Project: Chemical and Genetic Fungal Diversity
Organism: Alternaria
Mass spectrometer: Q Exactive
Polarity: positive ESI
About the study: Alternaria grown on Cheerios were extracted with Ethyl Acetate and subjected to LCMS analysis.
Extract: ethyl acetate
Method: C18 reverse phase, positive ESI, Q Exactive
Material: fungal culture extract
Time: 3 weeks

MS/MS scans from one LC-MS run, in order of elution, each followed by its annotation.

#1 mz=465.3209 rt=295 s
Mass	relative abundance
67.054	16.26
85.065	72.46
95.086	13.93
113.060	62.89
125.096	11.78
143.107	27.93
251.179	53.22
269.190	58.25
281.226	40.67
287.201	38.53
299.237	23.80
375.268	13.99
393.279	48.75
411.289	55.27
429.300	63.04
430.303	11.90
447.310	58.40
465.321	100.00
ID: Ion formula C27H45O6+; adduct and structure open.
Peaks:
- 67.054 C5H7+
- 85.065 C5H9O+
- 95.086 C7H11+
- 113.060 C6H9O2+
- 125.096 C8H13O+
- 143.107 C8H15O2+
- 251.179 C19H23+
- 287.201 C19H27O2+
- 299.237 C21H31O+
- 375.268 C27H35O+ (H10O5 lost)
- 393.279 C27H37O2+ (H8O4 lost)
- 411.289 C27H39O3+ (3 H2O lost)
- 429.300 C27H41O4+ (2 H2O lost)
- 447.310 C27H43O5+ (H2O lost)
- 465.321 precursor

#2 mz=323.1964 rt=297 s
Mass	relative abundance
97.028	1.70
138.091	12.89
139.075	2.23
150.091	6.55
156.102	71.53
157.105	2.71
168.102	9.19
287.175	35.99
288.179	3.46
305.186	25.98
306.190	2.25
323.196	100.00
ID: Tentative composition C17H27N2O4+.
Peaks:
- 138.091 C8H12NO+
- 150.091 C9H12NO+
- 156.102 C8H14NO2+
- 168.102 C9H14NO2+
- 287.175 C17H23N2O2+ (2 H2O lost)
- 305.186 C17H25N2O3+ (H2O lost)
- 323.196 precursor

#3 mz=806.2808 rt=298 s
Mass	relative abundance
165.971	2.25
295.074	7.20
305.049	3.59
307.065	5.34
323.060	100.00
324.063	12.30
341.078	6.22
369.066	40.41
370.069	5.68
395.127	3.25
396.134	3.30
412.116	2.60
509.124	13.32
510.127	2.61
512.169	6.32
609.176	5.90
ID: No confident match or formula.

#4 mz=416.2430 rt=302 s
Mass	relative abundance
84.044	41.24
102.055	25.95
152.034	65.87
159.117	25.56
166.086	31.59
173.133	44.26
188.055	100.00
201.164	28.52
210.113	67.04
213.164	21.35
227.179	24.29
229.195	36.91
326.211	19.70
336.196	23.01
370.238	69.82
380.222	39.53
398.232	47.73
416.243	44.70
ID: Ion formula C24H34NO5+; adduct and structure open.
Peaks:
- 84.044 C4H6NO+
- 102.055 C4H8NO2+
- 152.034 C7H6NO3+
- 159.117 C12H15+
- 166.086 C9H12NO2+
- 173.133 C13H17+
- 188.055 C7H10NO5+
- 201.164 C15H21+
- 210.113 C11H16NO3+
- 213.164 C16H21+
- 227.179 C17H23+
- 229.195 C17H25+
- 326.211 C21H28NO2+ (C3H6O3 lost)
- 336.196 C22H26NO2+ (C2H8O3 lost)
- 370.238 C23H32NO3+ (CH2O2 lost)
- 380.222 C24H30NO3+ (2 H2O lost)
- 398.232 C24H32NO4+ (H2O lost)
- 416.243 precursor

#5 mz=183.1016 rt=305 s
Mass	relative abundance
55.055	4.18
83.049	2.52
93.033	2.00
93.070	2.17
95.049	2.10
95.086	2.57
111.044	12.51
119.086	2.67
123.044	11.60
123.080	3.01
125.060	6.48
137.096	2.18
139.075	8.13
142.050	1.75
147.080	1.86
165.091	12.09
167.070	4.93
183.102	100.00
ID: Ion formula C10H15O3+; adduct and structure open.
Peaks:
- 55.055 C4H7+
- 83.049 C5H7O+
- 93.033 C6H5O+ (C4H10O2 lost)
- 93.070 C7H9+ (C3H6O3 lost)
- 95.049 C6H7O+ (C4H8O2 lost)
- 95.086 C7H11+ (C3H4O3 lost)
- 111.044 C6H7O2+ (C4H8O lost)
- 119.086 C9H11+ (CH2O2 + H2O lost)
- 123.044 C7H7O2+ (C3H8O lost)
- 123.080 C8H11O+ (C2H4O2 lost)
- 125.060 C7H9O2+ (C3H6O lost)
- 137.096 C9H13O+ (CH2O2 lost)
- 139.075 C8H11O2+ (C2H4O lost)
- 147.080 C10H11O+ (2 H2O lost)
- 165.091 C10H13O2+ (H2O lost)
- 167.070 C9H11O3+ (CH4 lost)
- 183.102 precursor

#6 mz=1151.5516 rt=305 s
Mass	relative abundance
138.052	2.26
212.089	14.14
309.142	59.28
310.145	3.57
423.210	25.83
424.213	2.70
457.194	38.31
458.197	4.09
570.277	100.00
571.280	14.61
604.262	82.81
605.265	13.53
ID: Not annotated.

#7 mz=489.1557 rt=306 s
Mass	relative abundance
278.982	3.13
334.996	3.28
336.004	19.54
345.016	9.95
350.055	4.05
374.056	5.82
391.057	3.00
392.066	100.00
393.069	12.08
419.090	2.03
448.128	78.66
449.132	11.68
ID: Not annotated.

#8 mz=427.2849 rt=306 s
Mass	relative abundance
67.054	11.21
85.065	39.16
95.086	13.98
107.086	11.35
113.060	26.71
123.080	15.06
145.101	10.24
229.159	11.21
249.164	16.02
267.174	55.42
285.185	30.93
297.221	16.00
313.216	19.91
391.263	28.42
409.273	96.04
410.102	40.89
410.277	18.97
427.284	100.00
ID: Ion formula C27H39O4+; adduct and structure open. Likely class: Steroids and steroid derivatives.
Peaks:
- 67.054 C5H7+
- 85.065 C5H9O+
- 95.086 C7H11+
- 107.086 C8H11+
- 113.060 C6H9O2+
- 123.080 C8H11O+
- 145.101 C11H13+
- 229.159 C16H21O+
- 249.164 C19H21+
- 267.174 C19H23O+
- 285.185 C19H25O2+
- 297.221 C21H29O+
- 313.216 C21H29O2+
- 391.263 C27H35O2+ (2 H2O lost)
- 409.273 C27H37O3+ (H2O lost)
- 427.284 precursor

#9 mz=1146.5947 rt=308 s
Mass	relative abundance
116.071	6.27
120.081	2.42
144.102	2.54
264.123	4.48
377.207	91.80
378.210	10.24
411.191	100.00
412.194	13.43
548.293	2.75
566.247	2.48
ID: Unknown.

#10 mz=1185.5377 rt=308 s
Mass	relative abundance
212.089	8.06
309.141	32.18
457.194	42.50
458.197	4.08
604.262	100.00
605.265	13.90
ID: Unknown.

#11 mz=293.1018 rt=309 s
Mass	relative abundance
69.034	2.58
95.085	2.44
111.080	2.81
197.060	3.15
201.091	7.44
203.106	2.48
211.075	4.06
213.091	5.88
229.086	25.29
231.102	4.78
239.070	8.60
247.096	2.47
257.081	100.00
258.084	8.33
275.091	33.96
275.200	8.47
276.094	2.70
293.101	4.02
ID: C15H16O6, [M+H]+: Altenuene or an isomer (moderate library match). O(C)c1cc(O)c2c(c1)C1=CC(O)C(O)CC1(C)OC2=O. Compound class: Organoheterocyclic compounds > Benzopyrans.
Peaks:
- 69.034 C4H5O+
- 197.060 C13H9O2+ (C2H8O4 lost)
- 201.091 C13H13O2+ (C2H4O4 lost)
- 203.106 C13H15O2+ (C2H2O4 lost)
- 211.075 C14H11O2+ (CH6O4 lost)
- 213.091 C14H13O2+ (CH4O4 lost)
- 229.086 C14H13O3+ (CH2O2 + H2O lost)
- 231.102 C14H15O3+ (CH2O3 lost)
- 239.070 C15H11O3+ (3 H2O lost)
- 257.081 C15H13O4+ (2 H2O lost)
- 275.091 C15H15O5+ (H2O lost)
- 293.101 precursor

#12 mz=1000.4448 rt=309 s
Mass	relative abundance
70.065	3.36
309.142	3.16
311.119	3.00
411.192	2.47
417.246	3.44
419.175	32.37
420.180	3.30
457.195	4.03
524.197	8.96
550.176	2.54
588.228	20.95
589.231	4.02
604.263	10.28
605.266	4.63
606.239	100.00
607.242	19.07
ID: No confident match or formula.

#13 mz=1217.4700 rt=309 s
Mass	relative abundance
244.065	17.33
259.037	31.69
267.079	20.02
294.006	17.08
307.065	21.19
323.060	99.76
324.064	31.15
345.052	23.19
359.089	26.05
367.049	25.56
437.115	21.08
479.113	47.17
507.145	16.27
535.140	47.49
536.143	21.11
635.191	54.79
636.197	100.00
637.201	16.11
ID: Unknown.

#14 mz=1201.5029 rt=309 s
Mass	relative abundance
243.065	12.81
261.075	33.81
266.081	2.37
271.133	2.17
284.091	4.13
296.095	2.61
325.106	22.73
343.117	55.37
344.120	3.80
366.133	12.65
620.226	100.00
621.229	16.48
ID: Unknown.

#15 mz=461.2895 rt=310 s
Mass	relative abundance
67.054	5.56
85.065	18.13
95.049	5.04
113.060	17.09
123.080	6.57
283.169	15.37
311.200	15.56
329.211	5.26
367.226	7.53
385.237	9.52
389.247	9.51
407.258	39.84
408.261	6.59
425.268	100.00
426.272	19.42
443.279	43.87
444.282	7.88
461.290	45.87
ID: Ion formula C27H41O6+; adduct and structure open. Likely class: Steroids and steroid derivatives.
Peaks:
- 67.054 C5H7+
- 85.065 C5H9O+
- 95.049 C6H7O+
- 113.060 C6H9O2+
- 123.080 C8H11O+
- 283.169 C19H23O2+
- 311.200 C21H27O2+
- 329.211 C21H29O3+
- 367.226 C24H31O3+ (C3H10O3 lost)
- 385.237 C24H33O4+ (C3H8O2 lost)
- 389.247 C27H33O2+ (H8O4 lost)
- 407.258 C27H35O3+ (3 H2O lost)
- 425.268 C27H37O4+ (2 H2O lost)
- 443.279 C27H39O5+ (H2O lost)
- 461.290 precursor

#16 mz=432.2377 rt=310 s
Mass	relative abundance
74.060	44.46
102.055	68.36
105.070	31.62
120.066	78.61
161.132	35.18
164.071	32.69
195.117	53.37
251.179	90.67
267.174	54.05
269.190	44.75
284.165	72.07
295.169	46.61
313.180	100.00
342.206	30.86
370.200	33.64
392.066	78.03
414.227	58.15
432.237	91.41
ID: Ion formula C24H34NO6+; adduct and structure open.
Peaks:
- 74.060 C3H8NO+
- 102.055 C4H8NO2+
- 105.070 C8H9+
- 120.066 C4H10NO3+
- 161.132 C12H17+
- 164.071 C9H10NO2+
- 195.117 C15H15+
- 251.179 C19H23+
- 267.174 C19H23O+
- 269.190 C19H25O+
- 284.165 C18H22NO2+
- 295.169 C20H23O2+
- 313.180 C20H25O3+
- 342.206 C21H28NO3+ (C3H6O3 lost)
- 370.200 C22H28NO4+ (C2H6O2 lost)
- 414.227 C24H32NO5+ (H2O lost)
- 432.237 precursor

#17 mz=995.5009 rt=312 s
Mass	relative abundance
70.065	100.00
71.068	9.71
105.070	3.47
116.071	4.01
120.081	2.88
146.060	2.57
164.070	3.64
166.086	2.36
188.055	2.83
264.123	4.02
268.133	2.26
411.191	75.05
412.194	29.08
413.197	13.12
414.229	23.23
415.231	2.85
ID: Not annotated.

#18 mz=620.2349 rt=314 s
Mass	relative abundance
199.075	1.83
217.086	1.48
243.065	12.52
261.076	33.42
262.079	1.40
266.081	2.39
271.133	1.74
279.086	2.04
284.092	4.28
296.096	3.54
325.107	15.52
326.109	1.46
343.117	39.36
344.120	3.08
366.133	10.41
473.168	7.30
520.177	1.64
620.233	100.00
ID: Unassigned.

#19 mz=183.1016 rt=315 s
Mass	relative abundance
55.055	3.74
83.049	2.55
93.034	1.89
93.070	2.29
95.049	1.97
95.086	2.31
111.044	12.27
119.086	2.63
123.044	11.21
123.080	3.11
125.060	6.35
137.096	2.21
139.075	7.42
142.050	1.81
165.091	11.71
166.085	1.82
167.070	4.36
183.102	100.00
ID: C10H15O3+; most likely C10H14O3 as [M+H]+. No structure assigned.
Peaks:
- 55.055 C4H7+
- 83.049 C5H7O+
- 93.034 C6H5O+ (C4H10O2 lost)
- 93.070 C7H9+ (C3H6O3 lost)
- 95.049 C6H7O+ (C4H8O2 lost)
- 95.086 C7H11+ (C3H4O3 lost)
- 111.044 C6H7O2+ (C4H8O lost)
- 119.086 C9H11+ (CH2O2 + H2O lost)
- 123.044 C7H7O2+ (C3H8O lost)
- 123.080 C8H11O+ (C2H4O2 lost)
- 125.060 C7H9O2+ (C3H6O lost)
- 137.096 C9H13O+ (CH2O2 lost)
- 139.075 C8H11O2+ (C2H4O lost)
- 165.091 C10H13O2+ (H2O lost)
- 167.070 C9H11O3+ (CH4 lost)
- 183.102 precursor

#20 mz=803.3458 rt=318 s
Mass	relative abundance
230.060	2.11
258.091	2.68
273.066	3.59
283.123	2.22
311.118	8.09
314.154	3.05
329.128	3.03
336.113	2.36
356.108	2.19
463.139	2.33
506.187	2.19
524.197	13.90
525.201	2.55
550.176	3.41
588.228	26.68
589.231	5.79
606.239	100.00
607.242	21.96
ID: No confident match or formula.

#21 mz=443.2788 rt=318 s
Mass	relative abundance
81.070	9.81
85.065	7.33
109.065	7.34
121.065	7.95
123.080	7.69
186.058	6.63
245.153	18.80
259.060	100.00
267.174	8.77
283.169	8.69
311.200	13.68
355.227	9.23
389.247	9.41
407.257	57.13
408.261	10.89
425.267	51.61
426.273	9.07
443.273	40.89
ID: Ion formula C27H39O5+; adduct and structure open.
Peaks:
- 81.070 C6H9+
- 85.065 C5H9O+
- 109.065 C7H9O+
- 121.065 C8H9O+
- 123.080 C8H11O+
- 245.153 C16H21O2+
- 259.060 C14H11O5+
- 267.174 C19H23O+
- 283.169 C19H23O2+
- 311.200 C21H27O2+
- 355.227 C23H31O3+ (C4H8O2 lost)
- 389.247 C27H33O2+ (3 H2O lost)
- 407.257 C27H35O3+ (2 H2O lost)

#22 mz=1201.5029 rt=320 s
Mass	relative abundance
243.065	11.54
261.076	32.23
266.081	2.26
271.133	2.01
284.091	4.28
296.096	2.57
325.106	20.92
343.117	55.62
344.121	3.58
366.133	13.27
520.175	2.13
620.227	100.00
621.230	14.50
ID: No confident match or formula.

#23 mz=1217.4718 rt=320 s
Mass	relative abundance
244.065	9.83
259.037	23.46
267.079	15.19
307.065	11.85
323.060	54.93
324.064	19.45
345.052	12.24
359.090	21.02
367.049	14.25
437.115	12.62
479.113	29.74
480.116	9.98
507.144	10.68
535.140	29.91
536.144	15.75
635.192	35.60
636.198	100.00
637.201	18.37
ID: No annotation.

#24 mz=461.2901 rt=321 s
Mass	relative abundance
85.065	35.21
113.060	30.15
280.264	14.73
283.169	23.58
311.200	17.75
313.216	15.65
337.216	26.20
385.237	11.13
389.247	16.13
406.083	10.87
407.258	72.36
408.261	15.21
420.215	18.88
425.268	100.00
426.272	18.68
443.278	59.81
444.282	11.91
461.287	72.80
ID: Ion formula C27H41O6+; adduct and structure open.
Peaks:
- 85.065 C5H9O+
- 113.060 C6H9O2+
- 283.169 C19H23O2+
- 311.200 C21H27O2+
- 313.216 C21H29O2+
- 385.237 C24H33O4+ (C3H8O2 lost)
- 389.247 C27H33O2+ (H8O4 lost)
- 407.258 C27H35O3+ (3 H2O lost)
- 425.268 C27H37O4+ (2 H2O lost)
- 443.278 C27H39O5+ (H2O lost)
- 461.287 precursor

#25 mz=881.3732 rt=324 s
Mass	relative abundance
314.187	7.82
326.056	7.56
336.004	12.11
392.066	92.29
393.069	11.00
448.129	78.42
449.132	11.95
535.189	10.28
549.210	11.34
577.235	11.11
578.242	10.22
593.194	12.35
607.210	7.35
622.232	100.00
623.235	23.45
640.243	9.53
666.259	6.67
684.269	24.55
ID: Unknown.

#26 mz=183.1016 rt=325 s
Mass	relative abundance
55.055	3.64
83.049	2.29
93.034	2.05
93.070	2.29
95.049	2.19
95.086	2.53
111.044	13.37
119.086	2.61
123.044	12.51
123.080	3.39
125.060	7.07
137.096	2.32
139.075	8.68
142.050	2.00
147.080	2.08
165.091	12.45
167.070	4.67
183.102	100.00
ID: C10H15O3+; most likely C10H14O3 as [M+H]+. No structure assigned.
Peaks:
- 55.055 C4H7+
- 83.049 C5H7O+
- 93.034 C6H5O+ (C4H10O2 lost)
- 93.070 C7H9+ (C3H6O3 lost)
- 95.049 C6H7O+ (C4H8O2 lost)
- 95.086 C7H11+ (C3H4O3 lost)
- 111.044 C6H7O2+ (C4H8O lost)
- 119.086 C9H11+ (CH2O2 + H2O lost)
- 123.044 C7H7O2+ (C3H8O lost)
- 123.080 C8H11O+ (C2H4O2 lost)
- 125.060 C7H9O2+ (C3H6O lost)
- 137.096 C9H13O+ (CH2O2 lost)
- 139.075 C8H11O2+ (C2H4O lost)
- 147.080 C10H11O+ (2 H2O lost)
- 165.091 C10H13O2+ (H2O lost)
- 167.070 C9H11O3+ (CH4 lost)
- 183.102 precursor

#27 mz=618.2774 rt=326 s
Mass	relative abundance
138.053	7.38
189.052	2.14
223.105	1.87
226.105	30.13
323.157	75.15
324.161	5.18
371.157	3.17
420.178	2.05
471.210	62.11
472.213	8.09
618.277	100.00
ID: Unassigned.

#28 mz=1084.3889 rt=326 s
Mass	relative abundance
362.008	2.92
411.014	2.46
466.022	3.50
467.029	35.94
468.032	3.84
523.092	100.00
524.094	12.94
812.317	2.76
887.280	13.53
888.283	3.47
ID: Unassigned.

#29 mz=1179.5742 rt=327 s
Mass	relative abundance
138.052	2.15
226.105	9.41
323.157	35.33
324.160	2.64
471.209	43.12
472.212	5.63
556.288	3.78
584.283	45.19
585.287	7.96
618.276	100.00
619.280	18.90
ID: Unassigned.
